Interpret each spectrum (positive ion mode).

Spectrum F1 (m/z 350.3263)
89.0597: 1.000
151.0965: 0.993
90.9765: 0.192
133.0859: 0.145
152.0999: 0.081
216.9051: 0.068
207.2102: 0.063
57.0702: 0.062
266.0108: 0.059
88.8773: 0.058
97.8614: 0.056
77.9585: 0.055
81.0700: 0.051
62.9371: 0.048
Ion C19H44NO4+, likely [M+NH4]+ of C19H40O4; structure open. Class: Organooxygen compounds. Estimated probability 0.93. Elutes at 6.8 min.
Structure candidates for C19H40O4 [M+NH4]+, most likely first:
  2-[2-(2-tridecoxyethoxy)ethoxy]ethanol, CCCCCCCCCCCCCOCCOCCOCCO (0.50)
  2-[2-(2-tridecan-2-yloxyethoxy)ethoxy]ethanol, CCCCCCCCCCCC(C)OCCOCCOCCO (0.09)
  not listed (0.41)
Fragment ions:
  57.0702 C4H9+
  81.0700 C6H9+
  151.0965 C6H15O4+

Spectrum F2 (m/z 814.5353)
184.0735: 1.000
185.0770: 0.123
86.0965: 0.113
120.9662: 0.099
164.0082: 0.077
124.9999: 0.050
Ion formula C45H78NNaO8P+; adduct and structure open. Class: Glycerophospholipids. Another ion of the same compound would help confirm this. Estimated probability 0.96. Elutes at 7.0 min.
Fragment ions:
  86.0965 C5H12N+
  164.0082 C2H8NNaO4P+

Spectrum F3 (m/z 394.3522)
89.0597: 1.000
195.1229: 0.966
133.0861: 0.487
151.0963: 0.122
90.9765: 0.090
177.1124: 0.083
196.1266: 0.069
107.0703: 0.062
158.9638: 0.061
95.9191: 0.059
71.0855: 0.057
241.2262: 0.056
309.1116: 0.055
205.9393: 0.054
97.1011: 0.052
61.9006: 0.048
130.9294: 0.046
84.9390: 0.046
Ion C21H48NO5+, likely [M+NH4]+ of C21H44O5; structure open. Class: Organooxygen compounds. Estimated probability 0.97. Elutes at 7.0 min.
Structure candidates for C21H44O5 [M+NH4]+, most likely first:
  2-[2-[2-(2-tridecoxyethoxy)ethoxy]ethoxy]ethanol, CCCCCCCCCCCCCOCCOCCOCCOCCO (0.13)
  2-[2-[2-(2-tridecan-7-yloxyethoxy)ethoxy]ethoxy]ethanol, CCCCCCC(CCCCCC)OCCOCCOCCOCCO (0.06)
  CCCCCCCCCCCC(C)OCCOCCOCCOCCO (in silico) (0.04)
  not listed (0.77)
Fragment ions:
  71.0855 C5H11+
  97.1011 C7H13+
  107.0703 C4H11O3+
  151.0963 C6H15O4+
  195.1229 C8H19O5+

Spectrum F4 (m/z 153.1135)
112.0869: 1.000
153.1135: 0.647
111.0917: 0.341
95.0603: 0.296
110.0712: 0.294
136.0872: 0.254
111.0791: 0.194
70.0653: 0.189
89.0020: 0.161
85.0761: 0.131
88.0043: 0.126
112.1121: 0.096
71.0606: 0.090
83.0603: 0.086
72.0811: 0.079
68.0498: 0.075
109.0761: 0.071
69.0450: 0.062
Ion formula C7H13N4+; adduct and structure open. Estimated probability 1.00. Elutes at 7.0 min.
Fragment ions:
  68.0498 C4H6N+ (loss of C3H7N3)
  69.0450 C3H5N2+ (loss of C4H8N2)
  70.0653 C4H8N+ (loss of C3H5N3)
  71.0606 C3H7N2+ (loss of C4H6N2)
  72.0811 C4H10N+ (loss of C3H3N3)
  83.0603 C4H7N2+ (loss of C3H6N2)
  85.0761 C4H9N2+ (loss of C3H4N2)
  95.0603 C5H7N2+ (loss of C2H6N2)
  109.0761 C6H9N2+ (loss of CH4N2)
  110.0712 C5H8N3+ (loss of C2H5N)
  111.0917 C6H11N2+ (loss of CH2N2)
  112.0869 C5H10N3+ (loss of C2H3N)
  136.0872 C7H10N3+ (loss of NH3)
  153.1135 C7H13N4+ (precursor)

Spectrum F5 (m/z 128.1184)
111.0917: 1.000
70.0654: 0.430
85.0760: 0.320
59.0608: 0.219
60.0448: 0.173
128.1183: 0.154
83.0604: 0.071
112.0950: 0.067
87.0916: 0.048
Ion formula C6H14N3+; adduct and structure open. Estimated probability 1.00. Elutes at 7.0 min.
Structure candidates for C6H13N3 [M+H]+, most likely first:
  2-(2-methyl-4,5-dihydroimidazol-1-yl)ethanamine, CC1=NCCN1CCN (0.10)
  not listed (0.90)
Fragment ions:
  59.0608 C2H7N2+ (loss of C4H7N)
  70.0654 C4H8N+ (loss of C2H6N2)
  83.0604 C4H7N2+ (loss of C2H7N)
  85.0760 C4H9N2+ (loss of C2H5N)
  87.0916 C4H11N2+ (loss of C2H3N)
  111.0917 C6H11N2+ (loss of NH3)
  128.1183 C6H14N3+ (precursor)

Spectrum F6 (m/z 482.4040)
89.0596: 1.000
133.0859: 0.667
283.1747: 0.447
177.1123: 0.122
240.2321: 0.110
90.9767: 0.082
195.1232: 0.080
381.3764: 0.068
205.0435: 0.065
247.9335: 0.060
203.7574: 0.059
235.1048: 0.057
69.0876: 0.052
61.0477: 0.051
Ion C25H56NO7+, likely [M+NH4]+ of C25H52O7; structure open. Class: Organooxygen compounds. Estimated probability 0.90. Elutes at 7.1 min.
Structure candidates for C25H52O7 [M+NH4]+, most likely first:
  CCCCCCCCCCCCCOCCOCCOCCOCCOCCOCCO (0.28)
  CCCCCCCCCCCC(C)OCCOCCOCCOCCOCCOCCO (in silico) (0.06)
  not listed (0.66)
Fragment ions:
  195.1232 C8H19O5+
  240.2321 C15H30NO+
  283.1747 C12H27O7+

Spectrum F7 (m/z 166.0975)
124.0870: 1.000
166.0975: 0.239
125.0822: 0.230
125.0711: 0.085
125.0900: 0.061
Ion C8H12N3O+, likely [M+H]+ of C8H11N3O; structure open. Estimated probability 0.90. Elutes at 7.1 min.
Structure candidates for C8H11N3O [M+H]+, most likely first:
  N-(2,5-dimethylpyrimidin-4-yl)acetamide, CC(=O)Nc1nc(C)ncc1C (in silico) (0.09)
  CC(=O)Nc1cnc(C)nc1C (in silico) (0.04)
  CC(=O)Nc1nc(C)cnc1C (in silico) (0.04)
  not listed (0.83)
Fragment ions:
  124.0870 C6H10N3+ (loss of C2H2O)
  125.0711 C6H9N2O+ (loss of C2H3N)
  166.0975 C8H12N3O+ (precursor)

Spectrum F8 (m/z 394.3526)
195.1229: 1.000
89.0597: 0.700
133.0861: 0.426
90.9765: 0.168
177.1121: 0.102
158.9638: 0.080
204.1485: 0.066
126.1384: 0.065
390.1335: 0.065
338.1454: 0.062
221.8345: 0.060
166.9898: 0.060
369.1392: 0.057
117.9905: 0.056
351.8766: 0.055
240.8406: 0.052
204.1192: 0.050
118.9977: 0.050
Ion C21H48NO5+, likely [M+NH4]+ of C21H44O5; structure open. Class: Organooxygen compounds. Estimated probability 0.94. Elutes at 7.2 min.
Structure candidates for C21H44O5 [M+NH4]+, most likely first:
  2-[2-[2-(2-tridecoxyethoxy)ethoxy]ethoxy]ethanol, CCCCCCCCCCCCCOCCOCCOCCOCCO (0.13)
  2-[2-[2-(2-tridecan-7-yloxyethoxy)ethoxy]ethoxy]ethanol, CCCCCCC(CCCCCC)OCCOCCOCCOCCO (0.06)
  CCCCCCCCCCCC(C)OCCOCCOCCOCCO (in silico) (0.04)
  not listed (0.77)
Fragment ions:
  195.1229 C8H19O5+

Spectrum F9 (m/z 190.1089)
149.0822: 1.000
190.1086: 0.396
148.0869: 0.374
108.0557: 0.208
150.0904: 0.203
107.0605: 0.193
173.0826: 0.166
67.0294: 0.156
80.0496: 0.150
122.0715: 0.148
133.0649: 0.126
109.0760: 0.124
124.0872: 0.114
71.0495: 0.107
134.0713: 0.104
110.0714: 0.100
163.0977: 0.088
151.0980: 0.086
Ion formula C9H12N5+; adduct and structure open. Estimated probability 0.96. Elutes at 7.2 min.
Fragment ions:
  67.0294 C3H3N2+
  80.0496 C5H6N+
  107.0605 C6H7N2+ (loss of C3H5N3)
  108.0557 C5H6N3+ (loss of C4H6N2)
  109.0760 C6H9N2+ (loss of C3H3N3)
  110.0714 C5H8N3+ (loss of C4H4N2)
  122.0715 C6H8N3+ (loss of C3H4N2)
  124.0872 C6H10N3+ (loss of C3H2N2)
  134.0713 C7H8N3+ (loss of C2H4N2)
  148.0869 C8H10N3+ (loss of CH2N2)
  149.0822 C7H9N4+ (loss of C2H3N)
  150.0904 C7H10N4+•
  151.0980 C7H11N4+ (loss of C2HN)
  163.0977 C8H11N4+ (loss of HCN)
  173.0826 C9H9N4+ (loss of NH3)
  190.1086 C9H12N5+ (precursor)

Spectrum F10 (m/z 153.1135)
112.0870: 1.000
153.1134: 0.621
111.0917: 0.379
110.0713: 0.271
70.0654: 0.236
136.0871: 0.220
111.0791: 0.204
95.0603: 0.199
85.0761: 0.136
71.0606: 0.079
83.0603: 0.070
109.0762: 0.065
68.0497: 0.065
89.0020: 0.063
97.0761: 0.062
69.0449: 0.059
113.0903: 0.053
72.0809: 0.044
Ion formula C7H13N4+; adduct and structure open. Estimated probability 1.00. Elutes at 7.2 min.
Fragment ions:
  68.0497 C4H6N+ (loss of C3H7N3)
  69.0449 C3H5N2+ (loss of C4H8N2)
  70.0654 C4H8N+ (loss of C3H5N3)
  71.0606 C3H7N2+ (loss of C4H6N2)
  72.0809 C4H10N+ (loss of C3H3N3)
  83.0603 C4H7N2+ (loss of C3H6N2)
  85.0761 C4H9N2+ (loss of C3H4N2)
  95.0603 C5H7N2+ (loss of C2H6N2)
  97.0761 C5H9N2+ (loss of C2H4N2)
  109.0762 C6H9N2+ (loss of CH4N2)
  110.0713 C5H8N3+ (loss of C2H5N)
  111.0917 C6H11N2+ (loss of CH2N2)
  112.0870 C5H10N3+ (loss of C2H3N)
  136.0871 C7H10N3+ (loss of NH3)
  153.1134 C7H13N4+ (precursor)

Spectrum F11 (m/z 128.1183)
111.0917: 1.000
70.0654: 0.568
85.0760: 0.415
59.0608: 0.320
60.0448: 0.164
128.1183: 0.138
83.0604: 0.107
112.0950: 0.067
Ion formula C6H14N3+; adduct and structure open. Estimated probability 1.00. Elutes at 7.2 min.
Structure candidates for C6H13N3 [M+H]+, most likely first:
  2-(2-methyl-4,5-dihydroimidazol-1-yl)ethanamine, CC1=NCCN1CCN (0.10)
  not listed (0.90)
Fragment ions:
  59.0608 C2H7N2+ (loss of C4H7N)
  70.0654 C4H8N+ (loss of C2H6N2)
  83.0604 C4H7N2+ (loss of C2H7N)
  85.0760 C4H9N2+ (loss of C2H5N)
  111.0917 C6H11N2+ (loss of NH3)
  128.1183 C6H14N3+ (precursor)

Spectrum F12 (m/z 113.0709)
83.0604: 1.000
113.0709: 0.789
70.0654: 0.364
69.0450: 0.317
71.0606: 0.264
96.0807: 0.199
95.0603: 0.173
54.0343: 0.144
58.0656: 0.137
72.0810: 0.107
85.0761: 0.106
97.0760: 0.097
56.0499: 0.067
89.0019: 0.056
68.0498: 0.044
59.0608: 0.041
Ion formula C5H9N2O+; adduct and structure open. Estimated probability 1.00. Elutes at 7.3 min.
Fragment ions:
  54.0343 C3H4N+ (loss of C2H5NO)
  56.0499 C3H6N+ (loss of C2H3NO)
  58.0656 C3H8N+ (loss of C2HNO)
  59.0608 C2H7N2+ (loss of C3H2O)
  68.0498 C4H6N+ (loss of CH3NO)
  69.0450 C3H5N2+ (loss of C2H4O)
  70.0654 C4H8N+ (loss of HNCO)
  71.0606 C3H7N2+ (loss of C2H2O)
  83.0604 C4H7N2+ (loss of CH2O)
  85.0761 C4H9N2+ (loss of CO)
  95.0603 C5H7N2+ (loss of H2O)
  113.0709 C5H9N2O+ (precursor)

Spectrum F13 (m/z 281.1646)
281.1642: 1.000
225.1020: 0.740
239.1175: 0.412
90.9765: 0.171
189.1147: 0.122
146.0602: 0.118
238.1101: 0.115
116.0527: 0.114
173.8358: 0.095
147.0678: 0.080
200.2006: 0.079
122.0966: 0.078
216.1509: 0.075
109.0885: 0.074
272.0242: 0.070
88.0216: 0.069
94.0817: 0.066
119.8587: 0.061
Ion C18H21N2O+, likely [M+H]+ of C18H20N2O; structure open. Estimated probability 0.73. Elutes at 7.3 min.
Fragment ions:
  122.0966 C8H12N+
  146.0602 C9H8NO+
  147.0678 C9H9NO+•
  189.1147 C12H15NO+•
  225.1020 C14H13N2O+ (loss of C4H8)
  238.1101 C15H14N2O+•
  239.1175 C15H15N2O+ (loss of C3H6)
  281.1642 C18H21N2O+ (precursor)

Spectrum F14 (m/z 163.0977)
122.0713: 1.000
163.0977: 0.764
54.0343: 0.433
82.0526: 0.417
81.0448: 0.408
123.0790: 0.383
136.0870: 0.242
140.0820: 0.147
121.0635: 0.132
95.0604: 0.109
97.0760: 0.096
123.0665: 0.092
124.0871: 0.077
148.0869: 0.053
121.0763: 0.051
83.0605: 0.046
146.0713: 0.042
Ion formula C8H11N4+; adduct and structure open. Estimated probability 1.00. Elutes at 7.3 min.
Fragment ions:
  54.0343 C3H4N+
  81.0448 C4H5N2+ (loss of C4H6N2)
  83.0605 C4H7N2+ (loss of C4H4N2)
  95.0604 C5H7N2+ (loss of C3H4N2)
  97.0760 C5H9N2+ (loss of C3H2N2)
  121.0635 C6H7N3+•
  121.0763 C7H9N2+ (loss of CH2N2)
  122.0713 C6H8N3+ (loss of C2H3N)
  123.0665 C5H7N4+ (loss of C3H4)
  123.0790 C6H9N3+•
  124.0871 C6H10N3+ (loss of C2HN)
  136.0870 C7H10N3+ (loss of HCN)
  146.0713 C8H8N3+ (loss of NH3)
  163.0977 C8H11N4+ (precursor)

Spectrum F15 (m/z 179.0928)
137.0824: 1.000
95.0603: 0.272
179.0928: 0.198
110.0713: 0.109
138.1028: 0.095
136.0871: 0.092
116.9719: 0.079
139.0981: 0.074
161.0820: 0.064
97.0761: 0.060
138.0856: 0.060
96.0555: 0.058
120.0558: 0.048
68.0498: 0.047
Ion formula C8H11N4O+; adduct and structure open. Estimated probability 0.96. Elutes at 7.3 min.
Fragment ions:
  68.0498 C4H6N+
  95.0603 C5H7N2+ (loss of C3H4N2O)
  96.0555 C4H6N3+ (loss of C4H5NO)
  97.0761 C5H9N2+ (loss of C3H2N2O)
  110.0713 C5H8N3+ (loss of C3H3NO)
  120.0558 C6H6N3+ (loss of C2H5NO)
  136.0871 C7H10N3+ (loss of HNCO)
  137.0824 C6H9N4+ (loss of C2H2O)
  161.0820 C8H9N4+ (loss of H2O)
  179.0928 C8H11N4O+ (precursor)

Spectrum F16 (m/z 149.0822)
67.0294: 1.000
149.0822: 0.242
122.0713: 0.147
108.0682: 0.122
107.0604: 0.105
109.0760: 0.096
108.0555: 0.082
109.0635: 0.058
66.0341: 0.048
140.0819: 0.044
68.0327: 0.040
Ion formula C7H9N4+; adduct and structure open. Estimated probability 1.00. Elutes at 7.3 min.
Fragment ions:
  66.0341 C4H4N+ (loss of C3H5N3)
  67.0294 C3H3N2+ (loss of C4H6N2)
  107.0604 C6H7N2+ (loss of CH2N2)
  108.0555 C5H6N3+ (loss of C2H3N)
  108.0682 C6H8N2+•
  109.0760 C6H9N2+ (loss of CN2)
  122.0713 C6H8N3+ (loss of HCN)
  149.0822 C7H9N4+ (precursor)

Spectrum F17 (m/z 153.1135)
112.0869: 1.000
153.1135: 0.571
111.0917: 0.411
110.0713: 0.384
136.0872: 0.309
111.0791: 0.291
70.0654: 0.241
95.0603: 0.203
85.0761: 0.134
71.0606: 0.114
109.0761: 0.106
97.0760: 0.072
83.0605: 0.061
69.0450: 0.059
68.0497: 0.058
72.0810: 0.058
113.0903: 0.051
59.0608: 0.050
Ion formula C7H13N4+; adduct and structure open. Estimated probability 1.00. Elutes at 7.4 min.
Fragment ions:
  59.0608 C2H7N2+ (loss of C5H6N2)
  68.0497 C4H6N+ (loss of C3H7N3)
  69.0450 C3H5N2+ (loss of C4H8N2)
  70.0654 C4H8N+ (loss of C3H5N3)
  71.0606 C3H7N2+ (loss of C4H6N2)
  72.0810 C4H10N+ (loss of C3H3N3)
  83.0605 C4H7N2+ (loss of C3H6N2)
  85.0761 C4H9N2+ (loss of C3H4N2)
  95.0603 C5H7N2+ (loss of C2H6N2)
  97.0760 C5H9N2+ (loss of C2H4N2)
  109.0761 C6H9N2+ (loss of CH4N2)
  110.0713 C5H8N3+ (loss of C2H5N)
  111.0917 C6H11N2+ (loss of CH2N2)
  112.0869 C5H10N3+ (loss of C2H3N)
  136.0872 C7H10N3+ (loss of NH3)
  153.1135 C7H13N4+ (precursor)

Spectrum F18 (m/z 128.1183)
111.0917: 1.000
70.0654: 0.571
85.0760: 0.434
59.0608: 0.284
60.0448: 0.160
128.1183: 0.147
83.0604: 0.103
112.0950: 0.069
Ion formula C6H14N3+; adduct and structure open. Estimated probability 1.00. Elutes at 7.4 min.
Structure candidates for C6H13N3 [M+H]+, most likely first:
  2-(2-methyl-4,5-dihydroimidazol-1-yl)ethanamine, CC1=NCCN1CCN (0.10)
  not listed (0.90)
Fragment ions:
  59.0608 C2H7N2+ (loss of C4H7N)
  70.0654 C4H8N+ (loss of C2H6N2)
  83.0604 C4H7N2+ (loss of C2H7N)
  85.0760 C4H9N2+ (loss of C2H5N)
  111.0917 C6H11N2+ (loss of NH3)
  128.1183 C6H14N3+ (precursor)

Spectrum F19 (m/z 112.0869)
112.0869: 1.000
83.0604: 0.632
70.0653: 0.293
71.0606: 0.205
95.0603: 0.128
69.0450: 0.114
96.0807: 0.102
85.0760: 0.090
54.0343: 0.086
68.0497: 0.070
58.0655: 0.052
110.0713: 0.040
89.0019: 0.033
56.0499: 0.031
Ion formula C5H10N3+; adduct and structure open. Estimated probability 1.00. Elutes at 7.4 min.
Fragment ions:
  54.0343 C3H4N+ (loss of C2H6N2)
  56.0499 C3H6N+ (loss of C2H4N2)
  58.0655 C3H8N+ (loss of C2H2N2)
  68.0497 C4H6N+ (loss of CH4N2)
  69.0450 C3H5N2+ (loss of C2H5N)
  70.0653 C4H8N+ (loss of CH2N2)
  71.0606 C3H7N2+ (loss of C2H3N)
  83.0604 C4H7N2+ (loss of CH3N)
  85.0760 C4H9N2+ (loss of HCN)
  95.0603 C5H7N2+ (loss of NH3)
  112.0869 C5H10N3+ (precursor)

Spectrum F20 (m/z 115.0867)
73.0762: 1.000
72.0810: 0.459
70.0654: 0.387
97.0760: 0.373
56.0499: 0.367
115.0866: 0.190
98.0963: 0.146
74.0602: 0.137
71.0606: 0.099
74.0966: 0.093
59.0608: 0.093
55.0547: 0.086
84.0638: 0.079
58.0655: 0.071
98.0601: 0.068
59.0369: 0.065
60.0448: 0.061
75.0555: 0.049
Ion C5H11N2O+, likely [M+H]+ of C5H10N2O; structure open. Estimated probability 0.90. Elutes at 7.4 min.
Fragment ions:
  55.0547 C4H7+ (loss of CH4N2O)
  56.0499 C3H6N+ (loss of C2H5NO)
  58.0655 C3H8N+ (loss of C2H3NO)
  59.0608 C2H7N2+ (loss of C3H4O)
  60.0448 C2H6NO+ (loss of C3H5N)
  70.0654 C4H8N+ (loss of CH3NO)
  71.0606 C3H7N2+ (loss of C2H4O)
  72.0810 C4H10N+ (loss of HNCO)
  73.0762 C3H9N2+ (loss of C2H2O)
  74.0602 C3H8NO+ (loss of C2H3N)
  75.0555 C2H7N2O+ (loss of C3H4)
  97.0760 C5H9N2+ (loss of H2O)
  98.0601 C5H8NO+ (loss of NH3)
  115.0866 C5H11N2O+ (precursor)

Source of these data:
Source: Mus sp.
Instrument: Q Exactive
Preparation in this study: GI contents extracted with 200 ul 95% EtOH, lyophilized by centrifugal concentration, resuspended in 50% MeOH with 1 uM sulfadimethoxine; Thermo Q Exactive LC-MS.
Material: small intestine lumen contents
Title: Mice GI lumen contents
Repository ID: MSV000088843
